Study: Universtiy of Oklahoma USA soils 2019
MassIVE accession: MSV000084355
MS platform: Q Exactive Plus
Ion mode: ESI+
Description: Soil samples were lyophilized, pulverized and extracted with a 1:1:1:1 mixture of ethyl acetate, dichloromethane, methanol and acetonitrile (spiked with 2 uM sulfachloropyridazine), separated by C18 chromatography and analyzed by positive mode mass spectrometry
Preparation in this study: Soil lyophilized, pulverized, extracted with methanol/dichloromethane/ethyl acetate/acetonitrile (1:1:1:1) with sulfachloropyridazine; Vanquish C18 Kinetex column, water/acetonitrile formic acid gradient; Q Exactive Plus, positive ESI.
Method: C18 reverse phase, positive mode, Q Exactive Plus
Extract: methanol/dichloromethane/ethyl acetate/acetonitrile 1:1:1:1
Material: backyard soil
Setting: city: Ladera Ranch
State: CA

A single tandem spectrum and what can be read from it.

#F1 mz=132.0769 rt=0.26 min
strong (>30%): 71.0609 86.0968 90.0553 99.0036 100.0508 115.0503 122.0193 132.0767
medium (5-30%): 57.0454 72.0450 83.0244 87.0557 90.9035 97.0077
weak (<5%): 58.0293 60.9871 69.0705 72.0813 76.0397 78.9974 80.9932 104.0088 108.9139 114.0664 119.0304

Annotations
F1 (132.0769): Likely formula C4H9N3O2 ([M+H]+, ion C4H10N3O2+).
Peak assignments: 57.0454 C2H5N2+ (loss of C2H5NO2); 58.0293 C2H4NO+ (loss of C2H6N2O); 71.0609 C3H7N2+ (loss of CH3NO2); 72.0450 C3H6NO+ (loss of CH4N2O); 83.0244 C3H3N2O+ (loss of CH7NO); 87.0557 C3H7N2O+ (loss of CH3NO); 90.0553 C3H8NO2+ (loss of CH2N2); 100.0508 C3H6N3O+ (loss of CH4O); 115.0503 C4H7N2O2+ (loss of NH3); 132.0767 C4H10N3O2+ precursor
Chance of each structure for C4H9N3O2 [M+H]+: Creatine, CN(CC(=O)O)C(=N)N 19%; not listed 81%
